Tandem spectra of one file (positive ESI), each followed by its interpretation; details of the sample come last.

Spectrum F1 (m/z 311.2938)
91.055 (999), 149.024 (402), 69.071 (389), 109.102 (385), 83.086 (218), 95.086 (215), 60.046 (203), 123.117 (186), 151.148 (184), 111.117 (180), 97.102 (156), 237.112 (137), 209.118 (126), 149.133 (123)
Ion formula C20H39O2+; adduct and structure open. Confidence 0.99. Retention time: 16.9 min.
Peak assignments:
- 69.071 = C5H9+
- 83.086 = C6H11+
- 91.055 = C7H7+
- 95.086 = C7H11+
- 97.102 = C7H13+
- 109.102 = C8H13+
- 111.117 = C8H15+
- 123.117 = C9H15+ (C11H24O2 lost)
- 149.133 = C11H17+ (C9H22O2 lost)
- 151.148 = C11H19+ (C9H20O2 lost)

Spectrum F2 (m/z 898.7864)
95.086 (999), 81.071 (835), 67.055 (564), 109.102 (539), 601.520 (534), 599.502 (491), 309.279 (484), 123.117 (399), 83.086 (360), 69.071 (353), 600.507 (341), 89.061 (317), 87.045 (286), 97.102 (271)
Level 3: TG 54:5 | C57H100O6 | [M+NH4]+. Only the total of carbons and double bonds is known. Retention time: 17.0 min.
Peak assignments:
- 67.055 = C5H7+
- 69.071 = C5H9+
- 81.071 = C6H9+
- 83.086 = C6H11+
- 87.045 = C4H7O2+
- 95.086 = C7H11+
- 97.102 = C7H13+
- 109.102 = C8H13+
- 123.117 = C9H15+
- 309.279 = C20H37O2+
- 601.520 = C39H69O4+

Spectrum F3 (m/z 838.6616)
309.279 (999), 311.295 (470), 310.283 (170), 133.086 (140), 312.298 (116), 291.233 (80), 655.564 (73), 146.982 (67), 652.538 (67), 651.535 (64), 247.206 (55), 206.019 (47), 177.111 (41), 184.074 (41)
No annotation. Retention time: 16.8 min.

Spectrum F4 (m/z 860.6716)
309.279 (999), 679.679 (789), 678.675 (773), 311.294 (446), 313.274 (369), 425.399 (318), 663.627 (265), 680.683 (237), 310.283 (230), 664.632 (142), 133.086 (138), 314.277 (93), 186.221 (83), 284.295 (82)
Unknown. Retention time: 16.8 min.

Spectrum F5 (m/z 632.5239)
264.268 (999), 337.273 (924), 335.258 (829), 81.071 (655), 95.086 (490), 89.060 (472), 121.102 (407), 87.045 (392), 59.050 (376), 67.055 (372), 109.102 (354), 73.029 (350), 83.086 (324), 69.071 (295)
Ion formula C39H70NO5+; adduct and structure open. Confidence 0.99. Retention time: 16.9 min.
Peak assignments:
- 59.050 = C3H7O+
- 67.055 = C5H7+
- 69.071 = C5H9+
- 73.029 = C3H5O2+
- 81.071 = C6H9+
- 83.086 = C6H11+
- 87.045 = C4H7O2+
- 95.086 = C7H11+
- 109.102 = C8H13+
- 121.102 = C9H13+
- 264.268 = C18H34N+
- 335.258 = C21H35O3+
- 337.273 = C21H37O3+

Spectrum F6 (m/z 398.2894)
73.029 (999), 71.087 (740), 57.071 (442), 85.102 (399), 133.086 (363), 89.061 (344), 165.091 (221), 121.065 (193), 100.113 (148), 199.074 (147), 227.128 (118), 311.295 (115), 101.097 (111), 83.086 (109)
Likely formula C22H36O5 ([M+NH4]+, ion C22H40NO5+). Confidence 0.92. Retention time: 16.9 min.
Peak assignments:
- 57.071 = C4H9+
- 71.087 = C5H11+
- 73.029 = C3H5O2+
- 83.086 = C6H11+
- 85.102 = C6H13+
- 101.097 = C6H13O+
- 121.065 = C8H9O+
- 165.091 = C10H13O2+
- 227.128 = C12H19O4+ (C10H21NO lost)
- 311.295 = C20H39O2+ (C2HNO3 lost)

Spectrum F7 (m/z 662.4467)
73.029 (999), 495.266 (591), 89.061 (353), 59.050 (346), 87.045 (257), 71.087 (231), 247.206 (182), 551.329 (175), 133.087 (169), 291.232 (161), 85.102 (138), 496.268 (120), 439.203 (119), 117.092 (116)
Likely formula C34H60O11 ([M+NH4]+, ion C34H64NO11+). Likely class: Benzene and substituted derivatives. Confidence 0.98. Retention time: 16.6 min.
Peak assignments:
- 59.050 = C3H7O+
- 71.087 = C5H11+
- 73.029 = C3H5O2+
- 85.102 = C6H13+
- 87.045 = C4H7O2+
- 89.061 = C4H9O2+
- 117.092 = C6H13O2+
- 133.087 = C6H13O3+
- 247.206 = C17H27O+
- 291.232 = C19H31O2+
Possible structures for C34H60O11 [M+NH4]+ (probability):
- 0.18 CCCCCCCCCc1ccc(OCCOCCOCCOCCOCCOCCOCCOCCOCCC(=O)O)cc1
- 0.07 CCCCCCCCCc1ccc(OCCOCCOCCOCCOCCOCCOCCOCCOCC(=O)OC)cc1
- 0.03 CCCCCCCCCc1ccc(OCCOCCOCCOCCOCCOCCOCCOCCOCCOC=O)cc1 (in silico)
- 0.72 not listed

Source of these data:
Acquired on: Q Exactive
Run type: blank
Title: Fusarium
